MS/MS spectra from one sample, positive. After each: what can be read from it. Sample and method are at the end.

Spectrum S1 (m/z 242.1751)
moz=81.0706 h=19.3 label=C6H9+
moz=95.0861 h=28.9 label=C7H11+
moz=105.0703 h=15.4 label=C8H9+
moz=119.0859 h=20.6 label=C9H11+
moz=123.0807 h=16.7
moz=133.1013 h=18.6 label=C10H13+
moz=137.1326 h=15.1 label=C10H17+
moz=161.1326 h=100.0 label=C12H17+ (CH7NO3 lost)
moz=171.1169 h=22.6 label=C13H15+ (H9NO3 lost)
moz=179.1431 h=57.7 label=C12H19O+ (CH5NO2 lost)
moz=189.1275 h=38.4 label=C13H17O+ (2 H2O + NH3 lost)
moz=207.1382 h=31.1 label=C13H19O2+ (H2O + NH3 lost)
moz=225.1486 h=32.7 label=C13H21O3+ (NH3 lost)
moz=242.1752 h=27.4 label=C13H24NO3+ precursor
Result: Composition C13H24NO3+; not identified further. (p = 0.99). Retention time: 384 s.

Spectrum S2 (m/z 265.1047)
moz=109.0653 h=8.0 label=C7H9O+
moz=113.0601 h=6.5 label=C6H9O2+
moz=119.0860 h=6.4 label=C9H11+
moz=123.0805 h=12.1
moz=125.0600 h=8.0 label=C7H9O2+
moz=165.0913 h=6.6 label=C10H13O2+
moz=177.0894 h=10.3 label=C9H14NaO2+ (C3H4O3 lost)
moz=177.1273 h=6.9
moz=187.1127 h=6.2
moz=205.0834 h=18.8 label=C10H14NaO3+ (C2H4O2 lost)
moz=205.1229 h=6.2
moz=219.1385 h=8.1
moz=247.1322 h=10.8
moz=265.1051 h=100.0 label=C12H18NaO5+ precursor
Result: Likely formula C12H18O5 ([M+Na]+, ion C12H18NaO5+). (p = 0.95). Retention time: 364 s.

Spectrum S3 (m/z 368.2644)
moz=81.0706 h=10.1 label=C6H9+
moz=89.0602 h=28.0 label=C4H9O2+
moz=93.0705 h=11.2 label=C7H9+
moz=95.0861 h=8.0 label=C7H11+
moz=97.0655 h=10.3 label=C6H9O+
moz=117.0549 h=17.3 label=C5H9O3+
moz=121.1014 h=23.9 label=C9H13+
moz=133.0861 h=12.0 label=C6H13O3+
moz=139.1119 h=54.5 label=C9H15O+
moz=183.1381 h=100.0 label=C11H19O2+
moz=201.1492 h=22.6 label=C11H21O3+
moz=245.1748 h=21.9
moz=333.1342 h=8.4
moz=333.2278 h=52.8 label=C17H33O6+ (H2O + NH3 lost)
Result: Likely formula C17H34O7 ([M+NH4]+, ion C17H38NO7+). (p = 0.99). Retention time: 397 s.

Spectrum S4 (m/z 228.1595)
moz=85.0654 h=21.5 label=C5H9O+
moz=107.0859 h=11.2 label=C8H11+
moz=109.0652 h=50.0 label=C7H9O+
moz=113.0601 h=53.1 label=C6H9O2+
moz=119.0859 h=7.7 label=C9H11+
moz=123.0807 h=7.0
moz=123.1171 h=8.9 label=C9H15+
moz=135.0806 h=100.0 label=C9H11O+ (C3H11NO2 lost)
moz=147.1170 h=24.7 label=C11H15+ (CH7NO3 lost)
moz=151.1119 h=49.1 label=C10H15O+ (C2H7NO2 lost)
moz=165.1276 h=10.2 label=C11H17O+ (CH5NO2 lost)
moz=175.1120 h=26.8 label=C12H15O+ (2 H2O + NH3 lost)
moz=193.1225 h=81.7 label=C12H17O2+ (H2O + NH3 lost)
moz=211.1330 h=35.9 label=C12H19O3+ (NH3 lost)
Result: Composition C12H22NO3+; not identified further. (p = 1.00). Retention time: 380 s.

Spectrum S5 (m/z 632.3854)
moz=83.0862 h=6.1 label=C6H11+
moz=87.0447 h=9.2 label=C4H7O2+
moz=89.0603 h=29.0 label=C4H9O2+
moz=99.0447 h=15.8 label=C5H7O2+
moz=111.0810 h=4.4 label=C7H11O+
moz=133.0861 h=22.4 label=C6H13O3+
moz=157.0863 h=5.1 label=C8H13O3+
moz=177.1127 h=3.9
moz=183.1024 h=6.7 label=C10H15O3+
moz=201.1124 h=100.0 label=C10H17O4+
moz=245.1384 h=22.9 label=C12H21O5+
moz=289.1648 h=15.9 label=C14H25O6+
moz=333.1915 h=4.5 label=C16H29O7+
moz=597.3480 h=3.2
Result: Likely formula C28H54O14 ([M+NH4]+, ion C28H58NO14+). (p = 0.98). Retention time: 378 s.
Ranked candidates for C28H54O14 [M+NH4]+: O=C(CCCCCCC(=O)OCCOCCOCCOCCOCCO)OCCOCCOCCOCCOCCO (in silico): 13%; O=C(O)CCCCCCC(=O)OCCOCCOCCOCCOCCOCCOCCOCCOCCOCCO (in silico): 6%; not listed: 81%

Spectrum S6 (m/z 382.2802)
moz=81.0705 h=1.8
moz=97.0653 h=22.2 label=C6H9O+
moz=99.0810 h=3.2
moz=101.0967 h=1.8
moz=115.0758 h=100.0 label=C6H11O2+
moz=117.0914 h=44.3 label=C6H13O2+
moz=131.0706 h=2.4
moz=135.0806 h=2.0
moz=173.1177 h=7.1 label=C9H17O3+
moz=175.1330 h=12.9 label=C9H19O3+
moz=210.1104 h=1.7
moz=215.1283 h=2.0
moz=231.1590 h=9.7
moz=233.1749 h=3.1
Result: Likely formula C18H36O7 ([M+NH4]+, ion C18H40NO7+). (p = 0.99). Retention time: 381 s.
Ranked candidates for C18H36O7 [M+NH4]+: CC(O)COC(C)COC(C)COC(C)COC(C)COCC1CO1 (in silico): 7%; CC(O)COC(C)COCC(C)OCC(C)OCC1COC(C)(C)O1: 4%; CC(=O)COCC(C)OCC(C)OCC(C)OCC(C)OCC(C)O (in silico): 3%; not listed: 86%

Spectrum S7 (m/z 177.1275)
moz=91.0547 h=13.8 label=C7H7+ (C5H10O lost)
moz=93.0704 h=23.7 label=C7H9+ (C5H8O lost)
moz=105.0704 h=13.4 label=C8H9+ (C4H8O lost)
moz=107.0859 h=64.5 label=C8H11+ (C4H6O lost)
moz=119.0859 h=100.0 label=C9H11+ (C3H6O lost)
moz=121.1015 h=57.3 label=C9H13+ (C3H4O lost)
moz=128.9509 h=11.6
moz=131.0859 h=19.3 label=C10H11+ (C2H6O lost)
moz=135.0808 h=12.7 label=C9H11O+ (C3H6 lost)
moz=135.1169 h=44.0 label=C10H15+ (C2H2O lost)
moz=144.0940 h=12.2 label=C11H12+•
moz=149.1324 h=35.5 label=C11H17+ (CO lost)
moz=159.1170 h=71.4 label=C12H15+ (H2O lost)
moz=177.1270 h=81.9 label=C12H17O+ precursor
Result: Composition C12H17O+; not identified further. (p = 1.00). Retention time: 402 s.

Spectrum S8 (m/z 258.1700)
moz=85.0655 h=1.9
moz=93.0706 h=1.7
moz=111.0808 h=52.3 label=C7H11O+
moz=113.0601 h=100.0 label=C6H9O2+
moz=121.1014 h=5.5 label=C9H13+
moz=149.0964 h=1.3
moz=149.1325 h=1.3
moz=159.1172 h=1.7
moz=177.1275 h=10.2 label=C12H17O+ (CH7NO3 lost)
moz=195.1380 h=9.7 label=C12H19O2+ (CH5NO2 lost)
moz=205.1224 h=10.4 label=C13H17O2+ (2 H2O + NH3 lost)
moz=223.1330 h=43.8 label=C13H19O3+ (H2O + NH3 lost)
moz=241.1435 h=29.4 label=C13H21O4+ (NH3 lost)
moz=258.1697 h=5.5 label=C13H24NO4+ precursor
Result: Composition C13H24NO4+; not identified further. Class: Lactones. (p = 1.00). Retention time: 380 s.

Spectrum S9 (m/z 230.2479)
moz=83.0861 h=5.1 label=C6H11+
moz=95.0496 h=4.9
moz=96.0530 h=4.7
moz=97.1016 h=4.1 label=C7H13+
moz=100.0761 h=4.6
moz=149.1323 h=3.1
moz=159.0207 h=11.7
moz=160.0240 h=15.9
moz=166.1586 h=2.2
moz=177.1276 h=2.5
moz=195.1382 h=5.7
moz=212.1644 h=6.3
moz=212.2373 h=59.6 label=C14H30N+ (H2O lost)
moz=230.2479 h=100.0 label=C14H32NO+ precursor
Result: Likely formula C14H31NO ([M+H]+, ion C14H32NO+). (p = 0.93). Retention time: 393 s.

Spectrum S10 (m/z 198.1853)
moz=83.0862 h=37.2 label=C6H11+
moz=91.0548 h=100.0 label=C7H7+
moz=95.0859 h=17.2 label=C7H11+
moz=97.0655 h=14.3 label=C6H9O+
moz=97.1018 h=27.8 label=C7H13+
moz=107.0857 h=14.3 label=C8H11+ (C4H13NO lost)
moz=111.0808 h=14.2 label=C7H11O+ (C5H13N lost)
moz=123.0445 h=14.9
moz=124.0479 h=23.1
moz=124.0841 h=18.7
moz=126.9556 h=23.0
moz=163.1480 h=39.3 label=C12H19+ (H2O + NH3 lost)
moz=181.1591 h=23.1 label=C12H21O+ (NH3 lost)
moz=198.1846 h=32.6 label=C12H24NO+ precursor
Result: Composition C12H24NO+; not identified further. (p = 1.00). Retention time: 406 s.

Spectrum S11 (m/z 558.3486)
moz=89.0603 h=12.1 label=C4H9O2+
moz=97.1016 h=4.9 label=C7H13+
moz=99.0445 h=1.8
moz=125.0962 h=5.8 label=C8H13O+
moz=133.0860 h=7.8 label=C6H13O3+
moz=177.1122 h=1.7
moz=197.1172 h=2.6
moz=215.1278 h=100.0 label=C11H19O4+
moz=241.1435 h=1.7
moz=259.1539 h=14.9 label=C13H23O5+
moz=303.1801 h=10.4 label=C15H27O6+
moz=347.2064 h=5.0
moz=391.2322 h=2.1
moz=523.3115 h=5.2 label=C25H47O11+ (H2O + NH3 lost)
Result: Likely formula C25H48O12 ([M+NH4]+, ion C25H52NO12+). (p = 1.00). Retention time: 399 s.
Ranked candidates for C25H48O12 [M+NH4]+: O=C(O)CCCCCCCC(=O)OCCOCCOCCOCCOCCOCCOCCOCCO (in silico): 13%; O=C(CCCCCCCC(=O)OCCOCCOCCOCCO)OCCOCCOCCOCCO (in silico): 9%; not listed: 78%

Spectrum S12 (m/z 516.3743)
moz=75.0448 h=60.7 label=C3H7O2+
moz=89.0604 h=23.8 label=C4H9O2+
moz=97.0653 h=15.2 label=C6H9O+
moz=99.0810 h=18.0 label=C6H11O+
moz=113.0602 h=26.4 label=C6H9O2+
moz=115.0758 h=54.5 label=C6H11O2+
moz=117.0914 h=42.7 label=C6H13O2+
moz=133.0861 h=100.0 label=C6H13O3+
moz=173.1173 h=42.9 label=C9H17O3+
moz=191.1279 h=51.1 label=C9H19O4+
moz=215.1279 h=30.1 label=C11H19O4+
moz=216.1316 h=21.3
moz=217.1339 h=19.6
moz=249.1694 h=18.3 label=C12H25O5+
Result: Likely formula C24H50O10 ([M+NH4]+, ion C24H54NO10+). (p = 0.93). Retention time: 394 s.

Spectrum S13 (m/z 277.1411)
moz=84.9602 h=5.1
moz=95.0860 h=5.4 label=C7H11+
moz=97.0653 h=17.4 label=C6H9O+
moz=107.0858 h=3.0 label=C8H11+
moz=109.0653 h=3.0 label=C7H9O+
moz=123.0807 h=10.0
moz=135.0806 h=2.9 label=C9H11O+
moz=159.1170 h=3.3 label=C12H15+
moz=164.9366 h=4.6
moz=201.1272 h=3.2 label=C14H17O+ (H5NaO3 lost)
moz=212.9465 h=10.8
moz=219.0995 h=5.0 label=C11H16NaO3+ (C3H6O lost)
moz=230.9572 h=7.2
moz=277.1411 h=100.0 label=C14H22NaO4+ precursor
Result: Composition C14H22NaO4+; not identified further. This ion alone may not settle the call. (p = 0.97). Retention time: 397 s.

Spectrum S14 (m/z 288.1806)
moz=88.0763 h=8.7
moz=93.0704 h=26.0 label=C7H9+
moz=106.0866 h=12.4
moz=107.0859 h=5.4 label=C8H11+
moz=111.0808 h=100.0 label=C7H11O+
moz=123.0807 h=14.5
moz=139.0756 h=5.0 label=C8H11O2+
moz=153.0911 h=29.7 label=C9H13O2+
moz=171.1017 h=44.1 label=C9H15O3+
moz=183.1014 h=12.3 label=C10H15O3+
moz=213.1120 h=7.9 label=C11H17O4+ (C3H9NO lost)
moz=253.1437 h=7.3 label=C14H21O4+ (H2O + NH3 lost)
moz=270.2060 h=5.0
moz=270.2426 h=6.2
Result: Likely formula C14H22O5 ([M+NH4]+, ion C14H26NO5+). (p = 0.98). Retention time: 362 s.

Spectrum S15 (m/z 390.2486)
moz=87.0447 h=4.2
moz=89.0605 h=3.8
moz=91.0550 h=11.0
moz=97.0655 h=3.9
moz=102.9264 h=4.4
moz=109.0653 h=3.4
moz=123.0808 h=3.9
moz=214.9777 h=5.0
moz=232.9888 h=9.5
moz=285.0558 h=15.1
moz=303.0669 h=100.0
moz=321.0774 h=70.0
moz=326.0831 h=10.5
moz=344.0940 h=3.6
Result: Unassigned. Retention time: 391 s.

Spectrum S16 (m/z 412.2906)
moz=81.0706 h=9.1 label=C6H9+
moz=89.0603 h=26.0 label=C4H9O2+
moz=93.0704 h=9.5 label=C7H9+
moz=95.0860 h=4.3 label=C7H11+
moz=97.0653 h=6.2 label=C6H9O+
moz=121.1014 h=19.9 label=C9H13+
moz=133.0860 h=15.8 label=C6H13O3+
moz=139.1118 h=44.8 label=C9H15O+
moz=157.1226 h=5.4 label=C9H17O2+
moz=183.1381 h=100.0 label=C11H19O2+
moz=201.1486 h=20.0 label=C11H21O3+
moz=245.1748 h=12.9
moz=289.2015 h=11.0
moz=377.2533 h=32.8 label=C19H37O7+ (H2O + NH3 lost)
Result: Likely formula C19H38O8 ([M+NH4]+, ion C19H42NO8+). (p = 0.99). Retention time: 402 s.

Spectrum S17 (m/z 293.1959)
moz=101.0602 h=100.0 label=C5H9O2+
moz=123.0807 h=2.3
moz=153.0523 h=4.1
moz=163.0730 h=14.1
moz=229.0746 h=1.1
moz=233.1151 h=1.4
moz=235.0946 h=1.6
moz=275.1259 h=1.5
Result: Likely formula C14H28O6 ([M+H]+, ion C14H29O6+). (p = 0.95). Retention time: 367 s.
Ranked candidates for C14H28O6 [M+H]+: CCC(=O)OCCOCCOCCOCCOC(C)C (in silico): 5%; CC(=O)OCC(C)OCC(C)OCC(C)OCC(C)O (in silico): 4%; CC(=O)OC(C)COC(C)COC(C)COC(C)CO (in silico): 3%; not listed: 88%

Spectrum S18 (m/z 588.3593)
moz=83.0862 h=5.8 label=C6H11+
moz=87.0446 h=3.7
moz=89.0603 h=19.3 label=C4H9O2+
moz=97.1018 h=3.9
moz=99.0445 h=6.5 label=C5H7O2+
moz=125.0964 h=4.1 label=C8H13O+
moz=133.0861 h=11.7 label=C6H13O3+
moz=183.1019 h=5.3 label=C10H15O3+
moz=201.1123 h=100.0 label=C10H17O4+
moz=245.1385 h=19.7 label=C12H21O5+
moz=289.1649 h=12.3 label=C14H25O6+
moz=333.1899 h=5.6
moz=416.2368 h=8.7
moz=553.3223 h=5.1 label=C26H49O12+ (H2O + NH3 lost)
Result: Likely formula C26H50O13 ([M+NH4]+, ion C26H54NO13+). (p = 0.98). Retention time: 372 s.
Ranked candidates for C26H50O13 [M+NH4]+: O=C(CCCCCCC(=O)OCCOCCOCCOCCOCCO)OCCOCCOCCOCCO (in silico): 19%; not listed: 81%

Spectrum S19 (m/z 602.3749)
moz=89.0603 h=16.0 label=C4H9O2+
moz=97.1017 h=5.0 label=C7H13+
moz=99.0446 h=2.3
moz=107.0859 h=2.1
moz=125.0964 h=5.6 label=C8H13O+
moz=133.0861 h=9.6 label=C6H13O3+
moz=177.1123 h=2.0
moz=197.1173 h=2.8
moz=215.1279 h=100.0 label=C11H19O4+
moz=259.1541 h=15.7 label=C13H23O5+
moz=303.1803 h=10.8 label=C15H27O6+
moz=347.2065 h=4.9
moz=391.2328 h=2.4
moz=567.3374 h=3.9
Result: Likely formula C27H52O13 ([M+NH4]+, ion C27H56NO13+). (p = 0.98). Retention time: 403 s.
Ranked candidates for C27H52O13 [M+NH4]+: O=C(O)CCCCCCCC(=O)OCCOCCOCCOCCOCCOCCOCCOCCOCCO (in silico): 15%; O=C(CCCCCCCC(=O)OCCOCCOCCOCCOCCO)OCCOCCOCCOCCO (in silico): 7%; not listed: 78%

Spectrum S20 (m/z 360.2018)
moz=87.0446 h=19.5 label=C4H7O2+
moz=89.0604 h=7.2 label=C4H9O2+
moz=91.0548 h=100.0 label=C7H7+
moz=97.0652 h=5.8 label=C6H9O+
moz=99.0448 h=4.1 label=C5H7O2+
moz=103.0394 h=11.2 label=C4H7O3+
moz=103.0758 h=4.4 label=C5H11O2+
moz=109.0653 h=3.3
moz=123.0807 h=6.1
moz=131.0706 h=10.9 label=C6H11O3+
moz=133.0860 h=5.8 label=C6H13O3+
moz=137.0964 h=3.4
moz=139.0753 h=4.0 label=C8H11O2+
moz=343.1737 h=6.0
Result: Likely formula C17H26O7 ([M+NH4]+, ion C17H30NO7+). (p = 0.96). Retention time: 391 s.
Ranked candidates for C17H26O7 [M+NH4]+: O=C(COCCOCCOCCOCCO)OCc1ccccc1: 11%; O=C(O)COCCOCCOCCOCCOCc1ccccc1: 8%; not listed: 81%

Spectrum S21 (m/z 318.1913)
moz=95.0861 h=18.1 label=C7H11+
moz=97.0653 h=100.0 label=C6H9O+
moz=99.0446 h=98.4 label=C5H7O2+
moz=101.0602 h=45.7 label=C5H9O2+
moz=109.0652 h=13.4 label=C7H9O+
moz=109.1014 h=8.9 label=C8H13+
moz=111.0810 h=7.7 label=C7H11O+
moz=113.0603 h=15.1 label=C6H9O2+
moz=115.0757 h=50.9 label=C6H11O2+
moz=123.0807 h=22.0
moz=137.0963 h=18.1 label=C9H13O+
moz=143.0705 h=7.5 label=C7H11O3+
moz=157.0861 h=27.8 label=C8H13O3+
moz=165.0911 h=9.0 label=C10H13O2+
Result: Composition C15H28NO6+; not identified further. (p = 0.98). Retention time: 370 s.

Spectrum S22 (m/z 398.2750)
moz=81.0706 h=5.9 label=C6H9+
moz=89.0603 h=23.9 label=C4H9O2+
moz=97.1017 h=24.0 label=C7H13+
moz=99.0447 h=7.8 label=C5H7O2+
moz=115.0758 h=5.8 label=C6H11O2+
moz=125.0963 h=39.5 label=C8H13O+
moz=131.0704 h=22.9 label=C6H11O3+
moz=133.0859 h=12.6 label=C6H13O3+
moz=143.1070 h=9.1 label=C8H15O2+
moz=169.1224 h=100.0 label=C10H17O2+
moz=187.1336 h=14.1 label=C10H19O3+
moz=231.1593 h=13.3
moz=275.1863 h=12.5
moz=363.2383 h=33.7 label=C18H35O7+ (H2O + NH3 lost)
Result: Likely formula C18H36O8 ([M+NH4]+, ion C18H40NO8+). (p = 0.98). Retention time: 362 s.

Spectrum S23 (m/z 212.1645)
moz=81.0705 h=29.0 label=C6H9+
moz=83.0861 h=36.6 label=C6H11+
moz=93.0704 h=32.1 label=C7H9+
moz=95.0861 h=11.7 label=C7H11+
moz=97.0653 h=14.2 label=C6H9O+
moz=107.0859 h=25.1 label=C8H11+
moz=111.0808 h=13.8 label=C7H11O+
moz=121.1014 h=15.7 label=C9H13+ (C3H9NO2 lost)
moz=149.1326 h=70.4 label=C11H17+ (CH5NO2 lost)
moz=166.1591 h=100.0 label=C11H20N+ (CH2O2 lost)
moz=167.1431 h=22.9 label=C11H19O+ (CH3NO lost)
moz=184.1697 h=14.0 label=C11H22NO+ (CO lost)
moz=194.1541 h=17.7 label=C12H20NO+ (H2O lost)
moz=212.1646 h=94.3 label=C12H22NO2+ precursor
Result: Composition C12H22NO2+; not identified further. (p = 1.00). Retention time: 395 s.

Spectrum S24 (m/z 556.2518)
moz=83.0861 h=7.6 label=C6H11+
moz=89.0602 h=11.9 label=C4H9O2+
moz=97.1017 h=29.5 label=C7H13+
moz=107.0860 h=8.0 label=C8H11+
moz=109.0652 h=17.5 label=C7H9O+
moz=125.0964 h=39.8 label=C8H13O+
moz=133.0861 h=8.4 label=C6H13O3+
moz=169.0861 h=29.1 label=C9H13O3+
moz=171.1017 h=12.1 label=C9H15O3+
moz=189.1122 h=31.8 label=C9H17O4+
moz=227.1279 h=26.4 label=C12H19O4+
moz=371.2280 h=12.0 label=C16H35O9+
moz=397.2227 h=8.9 label=C21H33O7+
moz=415.2328 h=100.0 label=C21H35O8+
Result: Composition C23H43NO12P+; not identified further. (p = 0.99). Retention time: 376 s.

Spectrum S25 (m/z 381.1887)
moz=123.0421 h=14.1 label=C5H8NaO2+
moz=123.0807 h=4.9
moz=137.0577 h=8.0 label=C6H10NaO2+
moz=193.0839 h=14.5 label=C9H14NaO3+
moz=193.1202 h=5.7 label=C10H18NaO2+
moz=195.0999 h=5.8 label=C9H16NaO3+
moz=209.0785 h=26.5 label=C9H14NaO4+
moz=223.0939 h=11.4 label=C10H16NaO4+
moz=267.1193 h=13.1
moz=293.1360 h=5.6 label=C14H22NaO5+ (C4H8O2 lost)
moz=307.1522 h=8.5 label=C15H24NaO5+ (C3H6O2 lost)
moz=321.1686 h=5.7 label=C16H26NaO5+ (C2H4O2 lost)
moz=323.1465 h=7.8 label=C15H24NaO6+ (C3H6O lost)
moz=381.1886 h=100.0 label=C18H30NaO7+ precursor
Result: Likely formula C18H30O7 ([M+Na]+, ion C18H30NaO7+). (p = 0.94). Retention time: 363 s.

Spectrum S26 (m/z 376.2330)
moz=89.0603 h=59.7 label=C4H9O2+
moz=93.0704 h=17.7 label=C7H9+
moz=97.0654 h=22.0 label=C6H9O+
moz=111.0808 h=10.3 label=C7H11O+
moz=113.0601 h=10.2 label=C6H9O2+
moz=121.0651 h=100.0 label=C8H9O+
moz=123.0806 h=13.7
moz=133.0862 h=30.4 label=C6H13O3+
moz=139.0754 h=8.9 label=C8H11O2+
moz=165.0912 h=42.3 label=C10H13O2+
moz=209.1167 h=14.0
moz=335.0331 h=70.3
moz=353.0435 h=45.2
moz=359.2074 h=17.2 label=C18H31O7+ (NH3 lost)
Result: Likely formula C18H30O7 ([M+NH4]+, ion C18H34NO7+). (p = 0.94). Retention time: 394 s.

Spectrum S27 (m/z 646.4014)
moz=87.0447 h=2.7
moz=89.0603 h=18.6 label=C4H9O2+
moz=97.1017 h=5.9 label=C7H13+
moz=107.0860 h=2.3
moz=125.0964 h=6.1 label=C8H13O+
moz=133.0861 h=10.7 label=C6H13O3+
moz=177.1123 h=2.3
moz=197.1172 h=3.1
moz=215.1279 h=100.0 label=C11H19O4+
moz=241.1435 h=2.5
moz=259.1541 h=16.6 label=C13H23O5+
moz=303.1802 h=10.8 label=C15H27O6+
moz=347.2069 h=4.8 label=C17H31O7+
moz=611.3633 h=2.9
Result: Likely formula C29H56O14 ([M+NH4]+, ion C29H60NO14+). (p = 0.99). Retention time: 408 s.
Ranked candidates for C29H56O14 [M+NH4]+: O=C(O)CCCCCCCC(=O)OCCOCCOCCOCCOCCOCCOCCOCCOCCOCCO (in silico): 16%; not listed: 84%

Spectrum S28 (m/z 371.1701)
moz=89.0603 h=10.7 label=C4H9O2+
moz=97.0655 h=4.0 label=C6H9O+
moz=117.0915 h=5.4 label=C6H13O2+
moz=123.0425 h=6.1
moz=123.0810 h=7.1
moz=133.0864 h=7.1 label=C6H13O3+
moz=137.0581 h=3.6
moz=139.0755 h=4.7 label=C8H11O2+
moz=149.0235 h=40.5 label=C8H5O3+
moz=189.0552 h=10.6 label=C11H9O3+
moz=193.0497 h=100.0 label=C10H9O4+
moz=255.0863 h=16.0 label=C12H15O6+
moz=295.1179 h=48.3 label=C15H19O6+ (C3H8O2 lost)
moz=309.1337 h=3.3
Result: Likely formula C18H26O8 ([M+H]+, ion C18H27O8+). (p = 0.93). Retention time: 388 s.

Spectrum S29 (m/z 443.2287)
moz=86.0356 h=47.3
moz=87.0448 h=1.1
moz=99.0557 h=3.1 label=C4H7N2O+
moz=101.0603 h=1.3
moz=123.0421 h=1.7
moz=135.0807 h=13.5 label=C9H11O+
moz=161.0968 h=2.3 label=C11H13O+
moz=173.0963 h=4.1 label=C12H13O+
moz=181.0841 h=1.6
moz=209.1176 h=7.8 label=C12H17O3+
moz=216.1022 h=1.2
moz=258.1229 h=3.3
moz=401.2076 h=8.8 label=C22H29N2O5+ (CH2N2 lost)
moz=443.2291 h=100.0 label=C23H31N4O5+ precursor
Result: Likely formula C23H30N4O5 ([M+H]+, ion C23H31N4O5+). (p = 0.96). Retention time: 368 s.

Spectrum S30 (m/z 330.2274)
moz=81.0702 h=10.6 label=C6H9+
moz=84.0814 h=46.7
moz=85.0290 h=23.1 label=C4H5O2+
moz=102.0918 h=89.3
moz=107.0494 h=9.5 label=C7H7O+
moz=109.0654 h=11.3 label=C7H9O+
moz=113.0598 h=10.6 label=C6H9O2+
moz=123.0809 h=19.2
moz=123.1168 h=7.9 label=C9H15+
moz=135.0806 h=100.0 label=C9H11O+
moz=169.0858 h=33.2 label=C9H13O3+
moz=267.1367 h=36.6
moz=295.1534 h=17.0
moz=313.1636 h=10.5
Result: Composition C17H32NO5+; not identified further. (p = 0.93). Retention time: 374 s.

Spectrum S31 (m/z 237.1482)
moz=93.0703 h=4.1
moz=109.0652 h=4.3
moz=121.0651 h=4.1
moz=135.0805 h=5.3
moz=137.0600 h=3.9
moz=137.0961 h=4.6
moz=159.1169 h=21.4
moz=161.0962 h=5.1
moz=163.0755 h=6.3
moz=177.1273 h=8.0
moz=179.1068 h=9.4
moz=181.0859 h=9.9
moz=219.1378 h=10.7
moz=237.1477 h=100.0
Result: Unknown. Retention time: 367 s.

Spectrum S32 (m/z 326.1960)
moz=85.0291 h=100.0 label=C4H5O2+
moz=97.0655 h=1.6
moz=98.0721 h=2.9
moz=99.0799 h=2.7
moz=121.1019 h=1.8
moz=123.0811 h=2.8
moz=131.0853 h=1.3
moz=135.0811 h=2.4
moz=144.1022 h=3.4
moz=154.1230 h=1.8
moz=165.0914 h=22.4 label=C10H13O2+
moz=183.1018 h=81.0 label=C10H15O3+
moz=267.1227 h=34.2 label=C14H19O5+ (C3H9N lost)
moz=326.1942 h=66.8 label=C17H28NO5+ precursor
Result: [M+H]+ of CAR 10:3;O, C17H27NO5 (rule-based lipid annotation). Only the carbons, unsaturation and extra oxygens of the chain are known. Retention time: 404 s.

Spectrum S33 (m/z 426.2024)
moz=89.0602 h=4.0
moz=99.0557 h=6.1 label=C4H7N2O+
moz=101.0602 h=5.2 label=C5H9O2+
moz=103.0757 h=4.0 label=C5H11O2+
moz=111.0808 h=14.4 label=C7H11O+
moz=135.0806 h=7.3 label=C9H11O+
moz=145.1011 h=3.8 label=C11H13+
moz=147.0806 h=6.2 label=C10H11O+
moz=161.0964 h=16.2 label=C11H13O+
moz=171.1018 h=26.1 label=C9H15O3+
moz=173.0964 h=40.6 label=C12H13O+
moz=216.1018 h=14.9 label=C13H14NO2+
moz=234.1125 h=59.7 label=C13H16NO3+
moz=426.2026 h=100.0 label=C23H28N3O5+ precursor
Result: Composition C23H28N3O5+; not identified further. (p = 0.97). Retention time: 405 s.

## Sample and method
Instrument: Q Exactive
Study design: Twenty-five common xenobiotics were spiked at several amounts into coastal seawater and stored at pH 2 or pH 7 for 20 h. Samples were then extracted on PPL resin to test extraction efficiency and possible hydrolytic degradation.
Sample: run type: blank
Data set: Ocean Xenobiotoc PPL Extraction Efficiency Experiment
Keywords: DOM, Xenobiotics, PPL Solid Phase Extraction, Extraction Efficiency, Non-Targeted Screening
